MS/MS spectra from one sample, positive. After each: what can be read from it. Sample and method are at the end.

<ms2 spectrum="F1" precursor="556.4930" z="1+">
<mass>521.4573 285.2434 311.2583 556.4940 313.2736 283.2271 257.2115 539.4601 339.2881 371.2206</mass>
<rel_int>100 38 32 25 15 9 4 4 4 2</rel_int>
<ann>"C33H61O4+" "C17H33O3+" "C19H35O3+" "C33H66NO5+ (precursor)" "C19H37O3+" "C17H31O3+" "C15H29O3+" "" "" ""</ann>
</ms2>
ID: DG 30:1, C33H62O5, [M+NH4]+; diacylglycerol by its class-specific fragments. Retention time: 6.9 min.

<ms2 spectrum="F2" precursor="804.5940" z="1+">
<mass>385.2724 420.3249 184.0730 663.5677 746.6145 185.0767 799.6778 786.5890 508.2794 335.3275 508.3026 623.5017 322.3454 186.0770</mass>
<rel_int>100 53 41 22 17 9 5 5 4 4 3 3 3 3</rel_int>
<ann>"" "" "C5H15NO4P+" "" "" "" "" "" "" "" "" "" "" ""</ann>
</ms2>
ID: The ion is C47H83NO7P+. Likely class: Glycerophospholipids. (p = 0.95). Retention time: 7.8 min.

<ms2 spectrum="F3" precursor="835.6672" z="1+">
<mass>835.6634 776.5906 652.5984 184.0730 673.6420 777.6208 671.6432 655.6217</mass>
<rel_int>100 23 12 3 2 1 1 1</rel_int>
<ann>"C47H93N2NaO6P+ (precursor)" "C44H84NNaO6P+" "" "" "" "" "" ""</ann>
</ms2>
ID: [M+Na]+ of SM 42:2;O2, C47H93N2O6P. (p = 0.94). Retention time: 7.7 min.

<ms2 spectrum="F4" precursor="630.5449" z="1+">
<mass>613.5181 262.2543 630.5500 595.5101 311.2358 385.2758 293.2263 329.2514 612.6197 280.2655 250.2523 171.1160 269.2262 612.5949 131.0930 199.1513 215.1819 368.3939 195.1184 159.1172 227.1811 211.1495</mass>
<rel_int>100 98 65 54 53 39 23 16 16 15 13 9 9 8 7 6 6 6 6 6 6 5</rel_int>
<ann>"C40H69O4+" "C18H32N+" "C40H72NO4+ (precursor)" "C40H67O3+" "C22H31O+" "" "C22H29+" "" "" "" "C17H32N+" "C13H15+" "C20H29+" "" "" "" "" "" "" "C12H15+" "" "C16H19+"</ann>
</ms2>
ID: The ion is C40H72NO4+. (p = 0.95). Retention time: 7.6 min.

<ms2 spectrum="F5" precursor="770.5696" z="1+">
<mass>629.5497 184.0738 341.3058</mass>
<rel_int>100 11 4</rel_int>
<ann>"C41H73O4+" "C5H15NO4P+" ""</ann>
</ms2>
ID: The ion is C43H81NO8P+. Likely class: Glycerophospholipids. (p = 1.00). Retention time: 7.3 min.

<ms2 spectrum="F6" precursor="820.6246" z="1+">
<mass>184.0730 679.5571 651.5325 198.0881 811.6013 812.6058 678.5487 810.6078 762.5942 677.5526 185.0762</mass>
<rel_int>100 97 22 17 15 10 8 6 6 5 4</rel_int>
<ann>"C5H15NO4P+" "" "" "C6H17NO4P+" "" "" "" "" "" "C45H73O4+" ""</ann>
</ms2>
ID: Lipid: PC O-40:6 (C48H86NO7P, [M+H]+). Retention time: 6.9 min.

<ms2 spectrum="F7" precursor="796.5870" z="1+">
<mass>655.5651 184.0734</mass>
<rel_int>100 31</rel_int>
<ann>"C43H75O4+" "C5H15NO4P+"</ann>
</ms2>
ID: The ion is C45H83NO8P+. Likely class: Glycerophospholipids. (p = 1.00). Retention time: 7.4 min.

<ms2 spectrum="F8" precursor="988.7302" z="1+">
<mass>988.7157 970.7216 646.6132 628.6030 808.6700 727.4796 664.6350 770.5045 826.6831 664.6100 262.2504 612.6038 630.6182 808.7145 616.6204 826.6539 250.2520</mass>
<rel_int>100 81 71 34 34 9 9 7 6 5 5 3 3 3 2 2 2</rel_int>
<ann>"" "C54H100NO13+" "C42H80NO3+" "C42H78NO2+" "C48H90NO8+" "" "" "" "" "" "" "" "" "" "" "" ""</ann>
</ms2>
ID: The ion is C54H102NO14+. Likely class: Sphingolipids. (p = 0.95). Retention time: 7.6 min.

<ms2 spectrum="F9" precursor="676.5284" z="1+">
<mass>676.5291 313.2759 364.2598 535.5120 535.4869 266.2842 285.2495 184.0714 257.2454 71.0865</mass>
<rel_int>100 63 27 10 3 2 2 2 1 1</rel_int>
<ann>"C37H75NO7P+ (precursor)" "C22H35N+•" "C18H39NO4P+" "C35H67O3+" "C31H68O4P+" "" "" "" "" ""</ann>
</ms2>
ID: Likely formula C37H74NO7P ([M+H]+, ion C37H75NO7P+). Likely class: Glycerophospholipids. (p = 0.96). Retention time: 7.1 min.

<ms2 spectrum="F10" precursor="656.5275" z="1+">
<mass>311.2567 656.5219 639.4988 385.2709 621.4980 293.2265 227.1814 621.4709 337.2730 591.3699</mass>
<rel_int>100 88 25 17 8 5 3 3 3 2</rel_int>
<ann>"C19H35O3+" "C41H70NO5+ (precursor)" "C41H67O5+" "" "" "C22H29+" "" "" "" ""</ann>
</ms2>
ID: Likely formula C41H66O5 ([M+NH4]+, ion C41H70NO5+). Likely class: Glycerolipids. (p = 0.96). Retention time: 6.9 min.

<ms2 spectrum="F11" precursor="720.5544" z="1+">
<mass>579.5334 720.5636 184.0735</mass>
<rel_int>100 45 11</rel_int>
<ann>"C37H71O4+" "" "C5H15NO4P+"</ann>
</ms2>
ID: The ion is C39H79NO8P+. Likely class: Glycerophospholipids. (p = 1.00). Retention time: 7.3 min.

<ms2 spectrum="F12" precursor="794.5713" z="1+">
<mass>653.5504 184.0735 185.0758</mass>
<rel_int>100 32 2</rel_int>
<ann>"C43H73O4+" "C5H15NO4P+" ""</ann>
</ms2>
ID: The ion is C45H81NO8P+. Likely class: Glycerophospholipids. (p = 0.98). Retention time: 7.1 min.

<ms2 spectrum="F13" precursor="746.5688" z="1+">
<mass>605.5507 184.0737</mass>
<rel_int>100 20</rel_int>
<ann>"C39H73O4+" "C5H15NO4P+"</ann>
</ms2>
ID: The ion is C41H81NO8P+. Likely class: Glycerophospholipids. (p = 1.00). Retention time: 7.5 min.

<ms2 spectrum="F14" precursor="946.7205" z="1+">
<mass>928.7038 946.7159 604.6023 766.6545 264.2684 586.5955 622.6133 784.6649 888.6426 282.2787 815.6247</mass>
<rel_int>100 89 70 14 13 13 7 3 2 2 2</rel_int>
<ann>"C52H98NO12+" "C52H100NO13+ (precursor)" "C40H78NO2+" "C46H88NO7+" "C18H34N+" "C40H76NO+" "C40H80NO3+" "" "" "" ""</ann>
</ms2>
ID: Likely formula C52H99NO13 ([M+H]+, ion C52H100NO13+). Likely class: Sphingolipids. (p = 1.00). Retention time: 7.6 min.

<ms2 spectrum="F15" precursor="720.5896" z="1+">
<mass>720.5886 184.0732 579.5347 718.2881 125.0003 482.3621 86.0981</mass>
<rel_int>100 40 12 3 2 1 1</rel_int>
<ann>"C40H83NO7P+ (precursor)" "C5H15NO4P+" "C37H71O4+" "" "C2H6O4P+" "" ""</ann>
</ms2>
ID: Lipid: PC O-32:0 (C40H82NO7P, [M+H]+). Retention time: 7.2 min.

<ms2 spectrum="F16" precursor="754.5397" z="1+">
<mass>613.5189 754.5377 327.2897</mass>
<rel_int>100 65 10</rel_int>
<ann>"C40H69O4+" "C42H77NO8P+ (precursor)" "C20H39O3+"</ann>
</ms2>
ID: The ion is C42H77NO8P+. Likely class: Glycerophospholipids. (p = 1.00). Retention time: 6.7 min.

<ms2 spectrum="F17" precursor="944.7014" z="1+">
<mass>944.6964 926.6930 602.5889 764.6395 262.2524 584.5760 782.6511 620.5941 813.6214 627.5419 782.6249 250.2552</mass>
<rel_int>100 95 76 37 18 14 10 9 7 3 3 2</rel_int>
<ann>"C52H98NO13+ (precursor)" "" "" "" "C18H32N+" "" "" "" "" "" "" ""</ann>
</ms2>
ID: Level 3: related to Hex2Cer 41:2;O2, with -CH2 (-14.0157 Da). Ion C52H98NO13+, neutral C52H97NO13. The link is tentative. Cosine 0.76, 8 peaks. Retention time: 7.2 min.

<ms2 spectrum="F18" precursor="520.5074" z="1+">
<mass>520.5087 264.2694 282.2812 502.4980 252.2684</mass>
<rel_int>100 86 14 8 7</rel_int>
<ann>"C34H66NO2+ (precursor)" "C18H34N+" "" "C34H64NO+" "C17H34N+"</ann>
</ms2>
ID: The ion is C34H66NO2+. Likely class: Sphingolipids. (p = 1.00). Retention time: 6.9 min.

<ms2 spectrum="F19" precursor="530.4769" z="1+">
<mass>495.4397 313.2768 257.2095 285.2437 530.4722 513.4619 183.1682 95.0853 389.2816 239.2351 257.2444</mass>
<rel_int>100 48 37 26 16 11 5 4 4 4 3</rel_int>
<ann>"C31H59O4+" "" "" "C17H33O3+" "C31H64NO5+ (precursor)" "" "" "C7H11+" "" "" ""</ann>
</ms2>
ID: DG 28:0, C31H60O5, [M+NH4]+; diacylglycerol by its class-specific fragments. Retention time: 6.7 min.

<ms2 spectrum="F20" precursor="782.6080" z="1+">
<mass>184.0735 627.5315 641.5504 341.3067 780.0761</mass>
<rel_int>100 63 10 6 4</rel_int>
<ann>"C5H15NO4P+" "C41H71O4+" "C42H73O4+" "C21H41O3+" ""</ann>
</ms2>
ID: The ion is best explained as C45H85NO7P+. Retention time: 7.0 min.

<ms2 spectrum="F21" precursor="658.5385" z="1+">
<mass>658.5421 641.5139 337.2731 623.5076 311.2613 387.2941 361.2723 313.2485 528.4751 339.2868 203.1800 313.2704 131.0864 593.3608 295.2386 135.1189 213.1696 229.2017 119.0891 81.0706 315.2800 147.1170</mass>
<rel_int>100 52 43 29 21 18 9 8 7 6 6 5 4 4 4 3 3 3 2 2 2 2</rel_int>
<ann>"C41H72NO5+ (precursor)" "C41H69O5+" "C21H37O3+" "" "C22H33N+•" "" "C23H37O3+" "" "" "" "C15H23+" "" "C10H11+" "" "" "" "" "" "" "C6H9+" "" "C11H15+"</ann>
</ms2>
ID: The ion is C41H72NO5+. Likely class: Glycerolipids. (p = 1.00). Retention time: 7.1 min.

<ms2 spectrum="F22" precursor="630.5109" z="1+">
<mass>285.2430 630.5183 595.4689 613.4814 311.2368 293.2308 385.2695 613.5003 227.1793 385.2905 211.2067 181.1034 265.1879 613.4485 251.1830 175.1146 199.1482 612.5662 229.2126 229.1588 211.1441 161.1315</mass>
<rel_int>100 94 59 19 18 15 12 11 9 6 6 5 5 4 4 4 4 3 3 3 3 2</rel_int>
<ann>"C17H33O3+" "" "C39H63O4+" "C39H65O5+" "C22H31O+" "C15H33O5+" "" "" "C17H23+" "" "C14H27O+" "" "" "" "" "" "" "" "" "" "" ""</ann>
</ms2>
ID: Level 3: C39H64O5 | [M+NH4]+ | DG 14:0_22:6 or isomer. Compound class: diacylglycerol. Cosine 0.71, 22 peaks. Retention time: 6.9 min.

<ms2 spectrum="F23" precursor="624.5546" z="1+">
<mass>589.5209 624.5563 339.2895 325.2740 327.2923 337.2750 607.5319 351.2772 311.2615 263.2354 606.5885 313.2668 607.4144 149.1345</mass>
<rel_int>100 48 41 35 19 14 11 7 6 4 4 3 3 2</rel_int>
<ann>"C38H69O4+" "C38H74NO5+ (precursor)" "C21H39O3+" "C20H37O3+" "C23H37N+•" "C21H37O3+" "C38H71O5+" "" "" "" "" "" "" ""</ann>
</ms2>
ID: [M+NH4]+ of DG 35:2, C38H70O5 (rule-based lipid annotation). Retention time: 7.8 min.

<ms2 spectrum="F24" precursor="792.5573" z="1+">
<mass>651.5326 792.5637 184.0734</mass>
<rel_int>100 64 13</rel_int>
<ann>"" "C45H79NO8P+ (precursor)" "C5H15NO4P+"</ann>
</ms2>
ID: Formula only (level 4): ion C45H79NO8P+; adduct uncertain. Retention time: 6.9 min.

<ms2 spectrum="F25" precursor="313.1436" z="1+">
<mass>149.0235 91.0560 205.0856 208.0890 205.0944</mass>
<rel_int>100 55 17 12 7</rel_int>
<ann>"C8H5O3+" "" "C12H13O3+" "C15H12O+•" ""</ann>
</ms2>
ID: [M+H]+ of C19H20O4: Benzyl butyl phthalate, CCCCOC(=O)c1ccccc1C(=O)OCc1ccccc1, or an isomer much like it. Likely class: Benzene and substituted derivatives. (p = 0.95). Retention time: 7.8 min.
Candidates for C19H20O4 [M+H]+, with the chance of each: Benzyl butyl phthalate, CCCCOC(=O)c1ccccc1C(=O)OCc1ccccc1 0.45; not listed 0.55

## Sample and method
Run type: pooled QC
Title: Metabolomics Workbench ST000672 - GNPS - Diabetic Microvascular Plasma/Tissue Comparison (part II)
